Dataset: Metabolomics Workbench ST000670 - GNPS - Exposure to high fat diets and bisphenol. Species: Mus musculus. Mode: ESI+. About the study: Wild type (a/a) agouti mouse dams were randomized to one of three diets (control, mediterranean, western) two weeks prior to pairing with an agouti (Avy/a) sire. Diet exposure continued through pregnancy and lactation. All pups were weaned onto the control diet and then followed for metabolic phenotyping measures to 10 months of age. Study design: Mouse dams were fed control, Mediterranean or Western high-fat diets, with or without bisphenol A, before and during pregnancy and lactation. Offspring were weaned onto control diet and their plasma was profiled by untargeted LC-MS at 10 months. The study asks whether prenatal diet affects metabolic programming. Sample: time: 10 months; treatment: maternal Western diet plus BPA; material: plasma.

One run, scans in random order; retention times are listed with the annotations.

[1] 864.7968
- 551.5038 <4> = C35H67O4+
- 563.5029 <7> = C36H67O4+
- 565.5191 <28> = C36H69O4+
- 577.5195 <28> = C37H69O4+
- 579.5334 <3> = C37H71O4+
- 591.5353 <39> = C38H71O4+
- 605.5483 <5> = C39H73O4+
- 687.6066 <3>
- 864.8036 <100> = C54H106NO6+ precursor
C54H106NO6+; most likely C54H102O6 as [M+NH4]+. No structure assigned. Class: Glycerolipids. RT 10.8 min.

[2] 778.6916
- 88.1130 <2> = C5H14N+
- 239.0580 <4>
- 243.0173 <3>
- 255.0473 <3>
- 271.0482 <5>
- 311.2630 <2>
- 479.2996 <2>
- 479.4132 <6>
- 481.4263 <12> = C30H57O4+
- 491.3407 <15>
- 491.4113 <3> = C31H55O4+
- 505.4257 <13> = C32H57O4+
- 507.3386 <5>
- 507.4353 <3>
- 507.4542 <2>
- 519.4422 <8> = C33H59O4+
- 521.4655 <4>
- 522.5216 <2> = C34H68NO2+
- 523.4584 <3>
- 533.4596 <2> = C34H61O4+
- 535.4682 <4>
- 539.3636 <2>
- 547.4736 <2> = C35H63O4+
- 549.4861 <3> = C35H65O4+
- 561.4865 <4> = C36H65O4+
- 575.5060 <5> = C37H67O4+
- 577.5137 <3>
- 731.5969 <5>
- 743.6223 <36>
- 761.6309 <10>
- 776.1563 <1>
- 778.6868 <100> = C48H92NO6+ precursor
Level 3: TG 45:2 | C48H88O6 | [M+NH4]+. RT 9.8 min.

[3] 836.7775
- 184.0732 <4> = C9H12O4+•
- 369.3488 <4>
- 381.3517 <7> = C28H45+
- 382.3546 <16>
- 383.3587 <9>
- 535.4690 <2> = C34H63O4+
- 537.4889 <24> = C34H65O4+
- 549.4871 <4> = C35H65O4+
- 551.5070 <9> = C35H67O4+
- 563.5038 <42> = C36H67O4+
- 565.5206 <4> = C36H69O4+
- 577.5197 <24> = C37H69O4+
- 591.5389 <2> = C38H71O4+
- 664.6033 <2>
- 704.6261 <10>
- 836.7716 <100> = C52H102NO6+ precursor
C52H102NO6+; most likely C52H98O6 as [M+NH4]+. No structure assigned. RT 10.5 min.

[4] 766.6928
- 369.3506 <9> = C27H45+
- 370.3530 <2>
- 439.3765 <5> = C27H51O4+
- 467.4077 <28> = C29H55O4+
- 493.4235 <35> = C31H57O4+
- 495.4395 <12> = C31H59O4+
- 521.4580 <13> = C33H61O4+
- 523.4734 <6> = C33H63O4+
- 549.4890 <10> = C35H65O4+
- 551.5013 <2> = C35H67O4+
- 577.5172 <20> = C37H69O4+
- 579.5328 <4> = C37H71O4+
- 673.5902 <1>
- 706.6105 <3>
- 708.6264 <6>
- 740.6740 <11> = C45H90NO6+
- 766.6915 <100> = C47H92NO6+ precursor
Ion formula C47H92NO6+; adduct and structure open. Class: Glycerolipids. RT 9.9 min.

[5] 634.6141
- 250.2526 <19> = C17H32N+
- 262.2527 <32> = C18H32N+
- 264.2698 <9> = C18H34N+
- 383.3335 <14>
- 449.3371 <12>
- 598.5944 <12> = C41H76NO+
- 616.6022 <100> = C41H78NO2+
- 634.6143 <31> = C41H80NO3+ precursor
Ion formula C41H80NO3+; adduct and structure open. RT 8.4 min.

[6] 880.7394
- 521.4545 <14> = C33H61O4+
- 543.4396 <5> = C35H59O4+
- 545.4554 <19> = C35H61O4+
- 569.4561 <21> = C37H61O4+
- 571.4726 <8> = C37H63O4+
- 573.4877 <6> = C37H65O4+
- 575.5028 <100> = C37H67O4+
- 597.4893 <4> = C39H65O4+
- 825.6981 <8> = C53H93O6+
- 842.7205 <70> = C53H96NO6+
- 880.7377 <50> = C56H98NO6+ precursor
Ion formula C56H98NO6+; adduct and structure open. RT 9.9 min.

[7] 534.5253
- 88.1126 <1> = C5H14N+
- 143.0154 <3>
- 144.1121 <2>
- 145.0183 <1>
- 264.2690 <19> = C18H34N+
- 294.2767 <13>
- 516.5172 <20> = C35H66NO+
- 517.4225 <5>
- 534.5260 <100> = C35H68NO2+ precursor
Level 3: Cer 18:1;O2/17:0 | C35H69NO3 | [M+H-H2O]+. Double-bond positions are not determined. RT 8.6 min.

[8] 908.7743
- 264.2675 <1> = C18H34N+
- 311.2372 <1> = C22H31O+
- 313.2521 <1> = C22H33O+
- 337.2754 <1> = C21H37O3+
- 549.4859 <2> = C35H65O4+
- 561.4871 <12> = C36H65O4+
- 563.5026 <10> = C36H67O4+
- 575.5026 <3> = C37H67O4+
- 580.8295 <1>
- 586.5920 <1> = C40H76NO+
- 587.5045 <4> = C38H67O4+
- 589.5234 <1>
- 597.4903 <1> = C39H65O4+
- 599.5060 <1> = C39H67O4+
- 601.5193 <2> = C39H69O4+
- 603.5355 <1> = C39H71O4+
- 609.4877 <2> = C40H65O4+
- 611.5026 <3> = C40H67O4+
- 623.5034 <2> = C41H67O4+
- 625.5199 <1> = C41H69O4+
- 635.5012 <2> = C42H67O4+
- 637.5172 <1> = C42H69O4+
- 649.5169 <4> = C43H69O4+
- 853.7358 <1>
- 867.7392 <1> = C56H99O6+
- 870.7559 <2> = C55H100NO6+
- 883.7559 <4>
- 884.2814 <1>
- 884.7707 <1>
- 890.8335 <5>
- 891.7437 <4> = C58H99O6+
- 905.8527 <1>
- 908.7714 <100> = C58H102NO6+ precursor
Level 3: TG 55:7 | C58H98O6 | [M+NH4]+. RT 10.2 min.

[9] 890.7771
- 184.0730 <3>
- 261.2225 <5> = C18H29O+
- 465.3968 <4>
- 573.4890 <17> = C37H65O4+
- 575.5046 <7> = C37H67O4+
- 577.5195 <22> = C37H69O4+
- 590.4887 <4>
- 591.4968 <9> = C37H67O5+
- 592.5018 <3>
- 593.5076 <5>
- 599.5052 <16>
- 601.5214 <10> = C39H69O4+
- 603.5305 <7>
- 616.5040 <4>
- 617.5093 <10>
- 680.6217 <8> = C42H82NO5+
- 762.6033 <25>
- 762.6595 <15> = C47H88NO6+
- 837.7360 <6> = C55H97O5+
- 855.7453 <71> = C55H99O6+
- 873.7481 <12>
- 890.7792 <100> = C55H104NO7+ precursor
Ion formula C55H104NO7+; adduct and structure open. Class: Glycerolipids. RT 9.4 min.

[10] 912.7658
- 573.4876 <3> = C37H65O4+
- 575.5034 <12> = C37H67O4+
- 591.4964 <2> = C37H67O5+
- 599.5040 <16> = C39H67O4+
- 601.5172 <6> = C39H69O4+
- 613.4842 <9> = C39H65O5+
- 615.4992 <39> = C39H67O5+
- 617.5132 <2> = C39H69O5+
- 621.4879 <2>
- 771.6414 <10> = C48H85NO6+•
- 811.6044 <3>
- 877.7294 <19> = C57H97O6+
- 895.7375 <30> = C57H99O7+
- 912.7634 <100> = C57H102NO7+ precursor
Ion formula C57H102NO7+; adduct and structure open. Class: Glycerolipids. RT 9.2 min.

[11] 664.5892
- 149.0602 <18> = C9H9O2+
- 163.1131 <8>
- 167.0703 <4> = C9H11O3+
- 219.1747 <5> = C15H23O+
- 337.2739 <43> = C21H37O3+
- 339.2901 <20> = C21H39O3+
- 365.3051 <18> = C23H41O3+
- 367.3209 <49> = C23H43O3+
- 419.3526 <45> = C27H47O3+
- 475.4141 <41> = C31H55O3+
- 548.5023 <21> = C35H66NO3+
- 629.5511 <100> = C41H73O4+
- 647.5607 <30> = C41H75O5+
- 664.5873 <91> = C41H78NO5+ precursor
Ion formula C41H78NO5+; adduct and structure open. Class: Glycerolipids. RT 8.2 min.

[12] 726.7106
- 59.0619 <5>
- 357.2010 <4>
- 358.2072 <5>
- 359.2199 <20>
- 369.3517 <100> = C27H45+
- 370.3567 <7>
- 645.5574 <5>
- 658.6070 <12>
- 663.5710 <9>
- 698.6113 <48>
- 726.7076 <32> = C49H92NO2+ precursor
Level 3: CE 22:0 | C49H88O2 | [M+NH4]+. RT 8.8 min.

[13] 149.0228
- 65.0390 <22> = C5H5+
- 65.0447 <7>
- 121.0275 <61> = C7H5O2+
- 149.0232 <100> = C8H5O3+ precursor
Ion formula C8H5O3+; adduct and structure open. Possibly formed in the source. RT 8.5 min.

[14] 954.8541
- 102.1285 <26>
- 263.2381 <3> = C18H31O+
- 573.4858 <4> = C37H65O4+
- 597.4886 <6> = C39H65O4+
- 599.5030 <78> = C39H67O4+
- 601.5164 <7> = C39H69O4+
- 625.5196 <4> = C41H69O4+
- 879.7441 <12>
- 954.8475 <100> = C61H112NO6+ precursor
Ion formula C61H112NO6+; adduct and structure open. Class: Glycerolipids. RT 10.1 min.

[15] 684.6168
- 360.3520 <75>
- 369.3513 <5> = C27H45+
- 640.6280 <100> = C40H82NO4+
- 675.6659 <11>
- 684.6199 <15> = C41H82NO6+ precursor
Ion formula C41H82NO6+; adduct and structure open. Class: Glycerolipids. RT 9.2 min.
